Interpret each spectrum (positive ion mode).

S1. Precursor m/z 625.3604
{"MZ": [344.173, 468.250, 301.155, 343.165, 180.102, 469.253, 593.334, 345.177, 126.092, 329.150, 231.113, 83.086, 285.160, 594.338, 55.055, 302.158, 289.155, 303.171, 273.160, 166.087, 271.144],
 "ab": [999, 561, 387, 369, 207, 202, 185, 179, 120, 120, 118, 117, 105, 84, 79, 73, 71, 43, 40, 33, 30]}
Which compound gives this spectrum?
Ion C34H49N4O7+, likely [M+H]+ of C34H48N4O7; structure open. Likely class: Tetrapyrroles and derivatives. Observed at 204 s.
Peak assignments: 593.334 = C33H45N4O6+ loss of CH4O | 468.250 = C26H34N3O5+ loss of C8H15NO2 | 344.173 = C19H24N2O4+• | 343.165 = C19H23N2O4+ | 329.150 = C18H21N2O4+ | 303.171 = C17H23N2O3+ | 301.155 = C17H21N2O3+ | 289.155 = C16H21N2O3+ | 285.160 = C17H21N2O2+ | 273.160 = C16H21N2O2+ | 231.113 = C13H15N2O2+ | 180.102 = C10H14NO2+ | 126.092 = C7H12NO+ | 83.086 = C6H11+ | 55.055 = C4H7+

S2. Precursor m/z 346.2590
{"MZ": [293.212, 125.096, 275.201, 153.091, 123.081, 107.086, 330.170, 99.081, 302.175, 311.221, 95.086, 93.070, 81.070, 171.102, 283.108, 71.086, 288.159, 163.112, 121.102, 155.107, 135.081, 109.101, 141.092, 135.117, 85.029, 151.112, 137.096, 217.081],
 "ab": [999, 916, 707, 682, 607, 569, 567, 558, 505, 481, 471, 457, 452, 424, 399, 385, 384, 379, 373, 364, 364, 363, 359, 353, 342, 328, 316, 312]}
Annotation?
Composition C18H36NO5+; not identified further. Observed at 219 s.
Peak assignments: 311.221 = C18H31O4+ loss of H2O + NH3 | 293.212 = C18H29O3+ loss of 2 H2O + NH3 | 275.201 = C18H27O2+ loss of H9NO3 | 171.102 = C9H15O3+ loss of C9H21NO2 | 163.112 = C11H15O+ loss of C7H21NO4 | 155.107 = C9H15O2+ loss of C9H21NO3 | 153.091 = C9H13O2+ loss of C9H23NO3 | 151.112 = C10H15O+ loss of C8H21NO4 | 141.092 = C8H13O2+ | 137.096 = C9H13O+ | 135.117 = C10H15+ | 135.081 = C9H11O+ | 125.096 = C8H13O+ | 123.081 = C8H11O+ | 121.102 = C9H13+ | 109.101 = C8H13+ | 107.086 = C8H11+ | 99.081 = C6H11O+ | 95.086 = C7H11+ | 93.070 = C7H9+ | 85.029 = C4H5O2+ | 81.070 = C6H9+ | 71.086 = C5H11+

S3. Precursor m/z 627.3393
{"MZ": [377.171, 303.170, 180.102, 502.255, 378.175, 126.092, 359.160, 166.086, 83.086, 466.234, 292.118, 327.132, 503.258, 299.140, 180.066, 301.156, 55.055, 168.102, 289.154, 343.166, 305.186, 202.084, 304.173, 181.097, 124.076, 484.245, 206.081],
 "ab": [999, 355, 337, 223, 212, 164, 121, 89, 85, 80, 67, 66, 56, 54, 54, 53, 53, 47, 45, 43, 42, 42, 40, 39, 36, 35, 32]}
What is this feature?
Ion C33H47N4O8+, likely [M+H]+ of C33H46N4O8; structure open. Observed at 215 s.
Peak assignments: 502.255 = C26H36N3O7+ loss of C7H11NO | 466.234 = C26H32N3O5+ loss of C7H15NO3 | 377.171 = C19H25N2O6+ | 359.160 = C19H23N2O5+ | 343.166 = C19H23N2O4+ | 305.186 = C17H25N2O3+ | 303.170 = C17H23N2O3+ | 301.156 = C17H21N2O3+ | 299.140 = C17H19N2O3+ | 292.118 = C15H18NO5+ | 289.154 = C16H21N2O3+ | 180.102 = C10H14NO2+ | 180.066 = C9H10NO3+ | 168.102 = C9H14NO2+ | 166.086 = C9H12NO2+ | 126.092 = C7H12NO+ | 83.086 = C6H11+ | 55.055 = C4H7+

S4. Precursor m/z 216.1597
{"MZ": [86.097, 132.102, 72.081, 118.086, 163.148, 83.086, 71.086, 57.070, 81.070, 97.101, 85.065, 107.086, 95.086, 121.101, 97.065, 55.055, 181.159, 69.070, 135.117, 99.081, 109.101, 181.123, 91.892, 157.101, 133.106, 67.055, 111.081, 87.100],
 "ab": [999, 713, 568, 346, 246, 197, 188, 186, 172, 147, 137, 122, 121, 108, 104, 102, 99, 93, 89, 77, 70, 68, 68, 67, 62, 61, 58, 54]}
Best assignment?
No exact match. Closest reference: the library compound, CCCCCCCCC(=O)NC(CCC)C(=O)O ([M+H]+ 258.2064), shifted by -42.0470 (-C3H6). So [M+H]+ of C11H21NO3. The scaffold is a hypothesis. Observed at 217 s.
Peak assignments: 181.123 = C11H17O2+ loss of H2O + NH3 | 132.102 = C6H14NO2+ loss of C5H8O | 121.101 = C9H13+ loss of C2H9NO3 | 118.086 = C5H12NO2+ loss of C6H10O | 111.081 = C7H11O+ loss of C4H11NO2 | 109.101 = C8H13+ loss of C3H9NO3 | 107.086 = C8H11+ loss of C3H11NO3 | 99.081 = C6H11O+ loss of C5H11NO2 | 97.101 = C7H13+ loss of C4H9NO3 | 97.065 = C6H9O+ loss of C5H13NO2 | 95.086 = C7H11+ loss of C4H11NO3 | 86.097 = C5H12N+ loss of C6H10O3 | 85.065 = C5H9O+ loss of C6H13NO2 | 83.086 = C6H11+ loss of C5H11NO3 | 81.070 = C6H9+ loss of C5H13NO3 | 72.081 = C4H10N+ loss of C7H12O3 | 71.086 = C5H11+ loss of C6H11NO3 | 69.070 = C5H9+ loss of C6H13NO3 | 67.055 = C5H7+ loss of C6H15NO3 | 57.070 = C4H9+ loss of C7H13NO3 | 55.055 = C4H7+ loss of C7H15NO3

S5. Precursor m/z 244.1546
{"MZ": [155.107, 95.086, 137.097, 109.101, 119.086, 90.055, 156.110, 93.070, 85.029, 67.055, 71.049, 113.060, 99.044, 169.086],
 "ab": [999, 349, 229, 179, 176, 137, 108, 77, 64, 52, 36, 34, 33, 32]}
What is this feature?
Composition C12H22NO4+; not identified further. Observed at 204 s.
Peak assignments: 155.107 = C9H15O2+ loss of C3H7NO2 | 137.097 = C9H13O+ loss of C3H9NO3 | 119.086 = C9H11+ loss of C3H11NO4 | 109.101 = C8H13+ loss of C4H9NO4 | 95.086 = C7H11+ loss of C5H11NO4 | 93.070 = C7H9+ loss of C5H13NO4 | 90.055 = C3H8NO2+ loss of C9H14O2 | 85.029 = C4H5O2+ loss of C8H17NO2 | 67.055 = C5H7+ loss of C7H15NO4

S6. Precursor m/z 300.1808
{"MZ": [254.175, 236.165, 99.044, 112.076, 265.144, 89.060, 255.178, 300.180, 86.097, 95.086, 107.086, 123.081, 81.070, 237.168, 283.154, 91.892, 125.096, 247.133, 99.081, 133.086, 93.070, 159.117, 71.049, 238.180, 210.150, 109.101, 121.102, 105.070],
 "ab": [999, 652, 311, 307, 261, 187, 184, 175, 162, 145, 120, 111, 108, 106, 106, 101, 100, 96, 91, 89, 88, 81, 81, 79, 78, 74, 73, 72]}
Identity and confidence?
Composition C15H26NO5+; not identified further. Observed at 212 s.
Peak assignments: 300.180 = C15H26NO5+ precursor | 283.154 = C15H23O5+ loss of NH3 | 265.144 = C15H21O4+ loss of H2O + NH3 | 254.175 = C14H24NO3+ loss of CH2O2 | 247.133 = C15H19O3+ loss of 2 H2O + NH3 | 238.180 = C14H24NO2+ loss of CH2O3 | 236.165 = C14H22NO2+ loss of CH2O2 + H2O | 210.150 = C12H20NO2+ loss of C3H6O3 | 159.117 = C12H15+ loss of C3H11NO5 | 133.086 = C6H13O3+ loss of C9H13NO2 | 125.096 = C8H13O+ loss of C7H13NO4 | 123.081 = C8H11O+ loss of C7H15NO4 | 121.102 = C9H13+ loss of C6H13NO5 | 109.101 = C8H13+ loss of C7H13NO5 | 107.086 = C8H11+ loss of C7H15NO5 | 105.070 = C8H9+ loss of C7H17NO5 | 99.081 = C6H11O+ | 99.044 = C5H7O2+ | 95.086 = C7H11+ | 93.070 = C7H9+ | 89.060 = C4H9O2+ | 81.070 = C6H9+ | 71.049 = C4H7O+

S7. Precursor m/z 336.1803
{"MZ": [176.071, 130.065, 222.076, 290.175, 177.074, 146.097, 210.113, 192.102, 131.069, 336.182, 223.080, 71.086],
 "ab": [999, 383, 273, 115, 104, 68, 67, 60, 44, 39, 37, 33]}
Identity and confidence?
Ion C18H26NO5+, likely [M+H]+ of C18H25NO5; structure open. Likely class: Carboxylic acids and derivatives. Observed at 206 s.
Chance of each structure for C18H25NO5 [M+H]+: CCCCCC(=O)CC(NC(Cc1ccccc1)C(=O)O)C(=O)O (in silico), p=0.17 | none of these, p=0.83
Peak assignments: 336.182 = C18H26NO5+ precursor | 290.175 = C17H24NO3+ loss of CH2O2 | 222.076 = C11H12NO4+ loss of C7H14O | 210.113 = C11H16NO3+ loss of C7H10O2 | 192.102 = C11H14NO2+ loss of C7H12O3 | 176.071 = C10H10NO2+ loss of C8H16O3 | 146.097 = C10H12N+ loss of C8H14O5 | 130.065 = C9H8N+

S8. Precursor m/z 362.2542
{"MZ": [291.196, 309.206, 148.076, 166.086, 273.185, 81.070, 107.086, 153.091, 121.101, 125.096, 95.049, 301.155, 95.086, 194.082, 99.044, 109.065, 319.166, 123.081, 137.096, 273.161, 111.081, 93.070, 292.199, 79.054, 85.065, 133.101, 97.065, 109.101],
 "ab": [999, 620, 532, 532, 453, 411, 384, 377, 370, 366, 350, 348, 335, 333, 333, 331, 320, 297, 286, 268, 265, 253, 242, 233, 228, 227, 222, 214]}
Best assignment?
Composition C18H36NO6+; not identified further. Observed at 198 s.
Peak assignments: 309.206 = C18H29O4+ loss of 2 H2O + NH3 | 291.196 = C18H27O3+ loss of H9NO3 | 273.185 = C18H25O2+ loss of H11NO4 | 194.082 = C10H12NO3+ loss of C8H24O3 | 166.086 = C9H12NO2+ loss of C9H24O4 | 153.091 = C9H13O2+ | 137.096 = C9H13O+ | 133.101 = C10H13+ | 125.096 = C8H13O+ | 123.081 = C8H11O+ | 121.101 = C9H13+ | 111.081 = C7H11O+ | 109.101 = C8H13+ | 109.065 = C7H9O+ | 107.086 = C8H11+ | 99.044 = C5H7O2+ | 97.065 = C6H9O+ | 95.086 = C7H11+ | 95.049 = C6H7O+ | 93.070 = C7H9+ | 85.065 = C5H9O+ | 81.070 = C6H9+ | 79.054 = C6H7+

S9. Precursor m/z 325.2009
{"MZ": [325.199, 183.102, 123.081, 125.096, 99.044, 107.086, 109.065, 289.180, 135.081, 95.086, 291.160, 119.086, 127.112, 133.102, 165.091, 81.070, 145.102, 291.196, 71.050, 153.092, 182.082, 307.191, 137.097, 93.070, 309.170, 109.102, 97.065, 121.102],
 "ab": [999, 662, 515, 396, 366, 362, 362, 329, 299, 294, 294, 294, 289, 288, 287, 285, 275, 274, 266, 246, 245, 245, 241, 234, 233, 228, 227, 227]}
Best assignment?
Unassigned. Observed at 211 s.

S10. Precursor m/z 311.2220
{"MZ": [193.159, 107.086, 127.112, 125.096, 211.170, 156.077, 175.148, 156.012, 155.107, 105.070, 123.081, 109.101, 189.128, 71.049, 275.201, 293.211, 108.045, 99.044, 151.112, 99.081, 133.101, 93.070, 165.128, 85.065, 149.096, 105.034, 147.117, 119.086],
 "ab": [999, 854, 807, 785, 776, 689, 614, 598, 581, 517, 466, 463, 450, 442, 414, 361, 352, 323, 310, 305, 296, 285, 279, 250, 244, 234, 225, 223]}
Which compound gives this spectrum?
Composition C18H31O4+; not identified further. Observed at 210 s.
Peak assignments: 293.211 = C18H29O3+ loss of H2O | 275.201 = C18H27O2+ loss of 2 H2O | 211.170 = C13H23O2+ loss of C5H8O2 | 193.159 = C13H21O+ loss of C5H10O3 | 175.148 = C13H19+ loss of C5H12O4 | 165.128 = C11H17O+ loss of C7H14O3 | 155.107 = C9H15O2+ loss of C9H16O2 | 151.112 = C10H15O+ loss of C8H16O3 | 149.096 = C10H13O+ loss of C8H18O3 | 147.117 = C11H15+ loss of C7H16O4 | 133.101 = C10H13+ loss of C8H18O4 | 127.112 = C8H15O+ loss of C10H16O3 | 125.096 = C8H13O+ loss of C10H18O3 | 123.081 = C8H11O+ loss of C10H20O3 | 119.086 = C9H11+ loss of C9H20O4 | 109.101 = C8H13+ | 107.086 = C8H11+ | 105.070 = C8H9+ | 105.034 = C7H5O+ | 99.081 = C6H11O+ | 99.044 = C5H7O2+ | 93.070 = C7H9+ | 85.065 = C5H9O+ | 71.049 = C4H7O+

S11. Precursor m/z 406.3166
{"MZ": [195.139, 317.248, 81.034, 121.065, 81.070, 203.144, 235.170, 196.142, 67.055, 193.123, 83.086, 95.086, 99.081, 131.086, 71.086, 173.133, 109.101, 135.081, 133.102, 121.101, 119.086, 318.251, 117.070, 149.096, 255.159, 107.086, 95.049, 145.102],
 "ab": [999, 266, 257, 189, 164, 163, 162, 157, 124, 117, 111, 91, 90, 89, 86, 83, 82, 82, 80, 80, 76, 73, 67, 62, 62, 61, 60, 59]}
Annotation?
Ion C21H44NO6+, likely [M+NH4]+ of C21H40O6; structure open. Observed at 218 s.
Peak assignments: 317.248 = C21H33O2+ loss of H11NO4 | 203.144 = C14H19O+ | 195.139 = C12H19O2+ | 193.123 = C12H17O2+ | 173.133 = C13H17+ | 149.096 = C10H13O+ | 145.102 = C11H13+ | 135.081 = C9H11O+ | 133.102 = C10H13+ | 131.086 = C10H11+ | 121.101 = C9H13+ | 121.065 = C8H9O+ | 119.086 = C9H11+ | 117.070 = C9H9+ | 109.101 = C8H13+ | 107.086 = C8H11+ | 99.081 = C6H11O+ | 95.086 = C7H11+ | 95.049 = C6H7O+ | 83.086 = C6H11+ | 81.070 = C6H9+ | 81.034 = C5H5O+ | 71.086 = C5H11+ | 67.055 = C5H7+

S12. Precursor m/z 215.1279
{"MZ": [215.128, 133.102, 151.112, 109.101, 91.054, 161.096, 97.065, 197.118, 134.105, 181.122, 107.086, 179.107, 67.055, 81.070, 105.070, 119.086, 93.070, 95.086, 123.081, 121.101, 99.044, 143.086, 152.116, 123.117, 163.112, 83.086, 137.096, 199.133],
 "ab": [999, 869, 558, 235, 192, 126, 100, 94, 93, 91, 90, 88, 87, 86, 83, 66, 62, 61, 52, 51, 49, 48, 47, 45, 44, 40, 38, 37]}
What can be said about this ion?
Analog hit: Dodecanedioic acid | O=C(O)CCCCCCCCCCC(=O)O | [M+H]+ | delta -16.0313 | -CH4. Ion C11H19O4+, neutral C11H18O4. The formula is firmer than the structure. Observed at 200 s.
Peak assignments: 215.128 = C11H19O4+ precursor | 197.118 = C11H17O3+ loss of H2O | 179.107 = C11H15O2+ loss of 2 H2O | 161.096 = C11H13O+ loss of 3 H2O | 151.112 = C10H15O+ loss of CH2O2 + H2O | 143.086 = C11H11+ loss of H8O4 | 133.102 = C10H13+ loss of CH6O4 | 123.117 = C9H15+ loss of C2H4O4 | 121.101 = C9H13+ loss of C2H6O4 | 119.086 = C9H11+ loss of C2H8O4 | 109.101 = C8H13+ loss of C3H6O4 | 107.086 = C8H11+ loss of C3H8O4 | 105.070 = C8H9+ loss of C3H10O4 | 99.044 = C5H7O2+ loss of C6H12O2 | 97.065 = C6H9O+ loss of C5H10O3 | 95.086 = C7H11+ loss of C4H8O4 | 93.070 = C7H9+ loss of C4H10O4 | 91.054 = C7H7+ loss of C4H12O4 | 83.086 = C6H11+ loss of C5H8O4 | 81.070 = C6H9+ loss of C5H10O4 | 67.055 = C5H7+ loss of C6H12O4

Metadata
Organism: Homo sapiens
Mass spectrometer: Q Exactive
Study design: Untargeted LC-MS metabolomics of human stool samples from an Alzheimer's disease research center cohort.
Material: stool
Project: U19 Stanford ADRC Samples
